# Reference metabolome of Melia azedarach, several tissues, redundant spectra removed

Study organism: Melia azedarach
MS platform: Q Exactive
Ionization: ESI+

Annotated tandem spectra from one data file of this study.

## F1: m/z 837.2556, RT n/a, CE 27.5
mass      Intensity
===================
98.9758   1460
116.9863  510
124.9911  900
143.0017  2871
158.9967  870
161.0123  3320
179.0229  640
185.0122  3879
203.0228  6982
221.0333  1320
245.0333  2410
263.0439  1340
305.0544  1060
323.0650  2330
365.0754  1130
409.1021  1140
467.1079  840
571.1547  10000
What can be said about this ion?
Not annotated.

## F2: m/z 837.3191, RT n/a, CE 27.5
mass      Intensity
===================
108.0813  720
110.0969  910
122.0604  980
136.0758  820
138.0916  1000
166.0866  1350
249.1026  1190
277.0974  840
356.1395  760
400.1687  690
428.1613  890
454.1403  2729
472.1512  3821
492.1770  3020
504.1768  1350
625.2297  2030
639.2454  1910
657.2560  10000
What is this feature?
C41H49N4O15+; most likely C41H48N4O15 as [M+H]+. No structure assigned. Likely class: Tetrapyrroles and derivatives.
Peak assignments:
- 108.0813 = C7H10N+
- 110.0969 = C7H12N+
- 122.0604 = C7H8NO+
- 136.0758 = C8H10NO+
- 138.0916 = C8H12NO+
- 166.0866 = C9H12NO2+
- 249.1026 = C16H13N2O+
- 277.0974 = C17H13N2O2+
- 356.1395 = C22H18N3O2+
- 428.1613 = C25H22N3O4+
- 454.1403 = C26H20N3O5+
- 472.1512 = C26H22N3O6+
- 492.1770 = C26H26N3O7+
- 504.1768 = C27H26N3O7+

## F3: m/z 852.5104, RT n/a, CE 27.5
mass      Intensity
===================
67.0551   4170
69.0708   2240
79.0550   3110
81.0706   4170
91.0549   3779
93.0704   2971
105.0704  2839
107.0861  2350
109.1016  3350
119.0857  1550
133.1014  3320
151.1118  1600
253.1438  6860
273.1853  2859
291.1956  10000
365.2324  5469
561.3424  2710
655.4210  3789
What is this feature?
C45H74NO14+; most likely C45H70O14 as [M+NH4]+. No structure assigned.
Peak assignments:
- 67.0551 = C5H7+
- 69.0708 = C5H9+
- 79.0550 = C6H7+
- 81.0706 = C6H9+
- 91.0549 = C7H7+
- 93.0704 = C7H9+
- 105.0704 = C8H9+
- 107.0861 = C8H11+
- 109.1016 = C8H13+
- 119.0857 = C9H11+
- 133.1014 = C10H13+
- 151.1118 = C10H15O+
- 253.1438 = C14H21O4+
- 273.1853 = C18H25O2+
- 291.1956 = C18H27O3+
- 365.2324 = C21H33O5+
- 561.3424 = C32H49O8+
- 655.4210 = C39H59O8+ (loss of C6H15NO6)

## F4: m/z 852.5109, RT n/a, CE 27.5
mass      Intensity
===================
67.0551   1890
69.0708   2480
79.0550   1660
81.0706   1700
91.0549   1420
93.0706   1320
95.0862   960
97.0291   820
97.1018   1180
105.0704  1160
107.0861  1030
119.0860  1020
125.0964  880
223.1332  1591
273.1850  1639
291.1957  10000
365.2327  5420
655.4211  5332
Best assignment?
C45H74NO14+; most likely C45H70O14 as [M+NH4]+. No structure assigned.
Peak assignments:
- 67.0551 = C5H7+
- 69.0708 = C5H9+
- 79.0550 = C6H7+
- 81.0706 = C6H9+
- 91.0549 = C7H7+
- 93.0706 = C7H9+
- 95.0862 = C7H11+
- 97.0291 = C5H5O2+
- 97.1018 = C7H13+
- 105.0704 = C8H9+
- 107.0861 = C8H11+
- 119.0860 = C9H11+
- 125.0964 = C8H13O+
- 223.1332 = C13H19O3+
- 273.1850 = C18H25O2+
- 291.1957 = C18H27O3+
- 365.2327 = C21H33O5+
- 655.4211 = C39H59O8+ (loss of C6H15NO6)

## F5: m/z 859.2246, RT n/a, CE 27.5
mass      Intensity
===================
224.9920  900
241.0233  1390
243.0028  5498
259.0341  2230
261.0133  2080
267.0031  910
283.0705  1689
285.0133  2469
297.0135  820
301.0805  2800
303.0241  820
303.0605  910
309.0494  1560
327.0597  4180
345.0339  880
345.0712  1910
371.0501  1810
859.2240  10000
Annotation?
No confident match or formula.

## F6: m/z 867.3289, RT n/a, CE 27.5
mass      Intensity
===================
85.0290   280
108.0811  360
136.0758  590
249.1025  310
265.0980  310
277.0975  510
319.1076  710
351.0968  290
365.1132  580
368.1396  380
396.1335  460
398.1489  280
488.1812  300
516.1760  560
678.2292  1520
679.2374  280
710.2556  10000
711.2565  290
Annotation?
Unassigned.

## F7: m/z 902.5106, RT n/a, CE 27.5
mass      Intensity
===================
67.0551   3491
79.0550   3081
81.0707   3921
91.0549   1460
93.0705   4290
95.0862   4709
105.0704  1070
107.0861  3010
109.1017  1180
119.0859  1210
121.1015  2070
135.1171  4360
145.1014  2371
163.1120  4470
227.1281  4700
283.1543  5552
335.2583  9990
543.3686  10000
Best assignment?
C45H76NO17+; most likely C45H72O17 as [M+NH4]+. No structure assigned.
Peak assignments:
- 67.0551 = C5H7+
- 79.0550 = C6H7+
- 81.0707 = C6H9+
- 91.0549 = C7H7+
- 93.0705 = C7H9+
- 95.0862 = C7H11+
- 105.0704 = C8H9+
- 107.0861 = C8H11+
- 109.1017 = C8H13+
- 119.0859 = C9H11+
- 121.1015 = C9H13+
- 135.1171 = C10H15+
- 145.1014 = C11H13+
- 163.1120 = C11H15O+
- 227.1281 = C12H19O4+
- 283.1543 = C15H23O5+
- 335.2583 = C21H35O3+
- 543.3686 = C33H51O6+

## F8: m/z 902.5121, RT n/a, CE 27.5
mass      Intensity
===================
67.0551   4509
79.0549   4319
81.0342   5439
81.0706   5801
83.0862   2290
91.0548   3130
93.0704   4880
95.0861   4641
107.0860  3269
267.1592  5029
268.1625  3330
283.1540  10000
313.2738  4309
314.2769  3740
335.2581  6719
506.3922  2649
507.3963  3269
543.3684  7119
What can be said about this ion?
C45H76NO17+; most likely C45H72O17 as [M+NH4]+. No structure assigned.
Peak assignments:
- 67.0551 = C5H7+
- 79.0549 = C6H7+
- 81.0342 = C5H5O+
- 81.0706 = C6H9+
- 83.0862 = C6H11+
- 91.0548 = C7H7+
- 93.0704 = C7H9+
- 95.0861 = C7H11+
- 107.0860 = C8H11+
- 267.1592 = C15H23O4+
- 283.1540 = C15H23O5+
- 313.2738 = C19H37O3+
- 335.2581 = C21H35O3+
- 543.3684 = C33H51O6+

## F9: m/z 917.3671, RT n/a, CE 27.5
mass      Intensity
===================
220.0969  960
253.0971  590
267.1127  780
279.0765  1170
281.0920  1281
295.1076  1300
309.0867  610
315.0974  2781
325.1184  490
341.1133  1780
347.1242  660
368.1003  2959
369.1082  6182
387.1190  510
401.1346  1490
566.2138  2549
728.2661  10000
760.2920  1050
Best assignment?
No annotation.

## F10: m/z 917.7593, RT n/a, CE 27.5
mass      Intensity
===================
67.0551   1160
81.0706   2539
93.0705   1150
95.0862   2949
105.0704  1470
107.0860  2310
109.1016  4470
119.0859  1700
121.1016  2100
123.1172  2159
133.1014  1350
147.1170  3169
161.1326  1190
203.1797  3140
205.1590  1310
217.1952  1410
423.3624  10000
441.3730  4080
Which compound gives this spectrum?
Ion formula C60H101O6+; adduct and structure open. Likely class: Prenol lipids.
Peak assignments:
- 67.0551 = C5H7+
- 81.0706 = C6H9+
- 93.0705 = C7H9+
- 95.0862 = C7H11+
- 105.0704 = C8H9+
- 107.0860 = C8H11+
- 109.1016 = C8H13+
- 119.0859 = C9H11+
- 121.1016 = C9H13+
- 123.1172 = C9H15+
- 133.1014 = C10H13+
- 147.1170 = C11H15+
- 161.1326 = C12H17+
- 203.1797 = C15H23+
- 205.1590 = C14H21O+
- 217.1952 = C16H25+
- 423.3624 = C30H47O+
- 441.3730 = C30H49O2+

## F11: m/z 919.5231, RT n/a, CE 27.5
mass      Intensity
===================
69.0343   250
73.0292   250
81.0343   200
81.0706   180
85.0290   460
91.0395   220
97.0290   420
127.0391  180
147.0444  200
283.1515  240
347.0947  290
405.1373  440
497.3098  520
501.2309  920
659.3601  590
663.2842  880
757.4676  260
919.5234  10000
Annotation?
C44H80NaO18+; most likely C44H80O18 as [M+Na]+. No structure assigned. Likely class: Saccharolipids.
Peak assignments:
- 69.0343 = C4H5O+
- 73.0292 = C3H5O2+
- 81.0343 = C5H5O+
- 81.0706 = C6H9+
- 85.0290 = C4H5O2+
- 91.0395 = C3H7O3+
- 97.0290 = C5H5O2+
- 127.0391 = C6H7O3+
- 147.0444 = C9H7O2+
- 283.1515 = C13H24NaO5+
- 347.0947 = C12H20NaO10+
- 405.1373 = C15H26NaO11+
- 497.3098 = C25H46NaO8+
- 501.2309 = C22H38NaO11+
- 663.2842 = C28H48NaO16+
- 919.5234 = C44H80NaO18+ precursor

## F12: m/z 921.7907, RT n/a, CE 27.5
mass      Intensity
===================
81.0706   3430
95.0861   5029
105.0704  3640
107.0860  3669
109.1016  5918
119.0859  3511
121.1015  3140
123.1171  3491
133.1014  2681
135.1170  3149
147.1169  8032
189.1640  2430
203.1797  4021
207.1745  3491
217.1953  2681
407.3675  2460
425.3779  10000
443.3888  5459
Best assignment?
Ion formula C60H105O6+; adduct and structure open.
Peak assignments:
- 81.0706 = C6H9+
- 95.0861 = C7H11+
- 105.0704 = C8H9+
- 107.0860 = C8H11+
- 109.1016 = C8H13+
- 119.0859 = C9H11+
- 121.1015 = C9H13+
- 123.1171 = C9H15+
- 133.1014 = C10H13+
- 135.1170 = C10H15+
- 147.1169 = C11H15+
- 189.1640 = C14H21+
- 203.1797 = C15H23+
- 207.1745 = C14H23O+
- 217.1953 = C16H25+
- 407.3675 = C30H47+
- 425.3779 = C30H49O+
- 443.3888 = C30H51O2+

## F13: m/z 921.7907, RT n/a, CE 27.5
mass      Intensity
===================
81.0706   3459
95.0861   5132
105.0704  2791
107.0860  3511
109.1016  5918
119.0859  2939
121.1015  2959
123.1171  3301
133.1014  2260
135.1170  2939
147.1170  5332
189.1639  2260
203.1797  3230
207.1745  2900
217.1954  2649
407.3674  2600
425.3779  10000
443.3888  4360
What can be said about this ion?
Ion formula C60H105O6+; adduct and structure open.
Peak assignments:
- 81.0706 = C6H9+
- 95.0861 = C7H11+
- 105.0704 = C8H9+
- 107.0860 = C8H11+
- 109.1016 = C8H13+
- 119.0859 = C9H11+
- 121.1015 = C9H13+
- 123.1171 = C9H15+
- 133.1014 = C10H13+
- 135.1170 = C10H15+
- 147.1170 = C11H15+
- 189.1639 = C14H21+
- 203.1797 = C15H23+
- 207.1745 = C14H23O+
- 217.1954 = C16H25+
- 407.3674 = C30H47+
- 425.3779 = C30H49O+
- 443.3888 = C30H51O2+

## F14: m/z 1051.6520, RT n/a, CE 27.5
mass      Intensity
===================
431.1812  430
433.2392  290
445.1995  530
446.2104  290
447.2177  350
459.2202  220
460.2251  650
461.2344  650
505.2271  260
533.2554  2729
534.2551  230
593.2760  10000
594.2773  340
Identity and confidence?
Unknown.

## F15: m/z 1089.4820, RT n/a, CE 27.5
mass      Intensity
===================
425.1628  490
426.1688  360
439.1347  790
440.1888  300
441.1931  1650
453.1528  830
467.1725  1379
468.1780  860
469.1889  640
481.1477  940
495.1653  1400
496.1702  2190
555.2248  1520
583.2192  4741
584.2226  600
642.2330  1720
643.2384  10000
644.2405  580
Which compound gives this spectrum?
Not annotated.
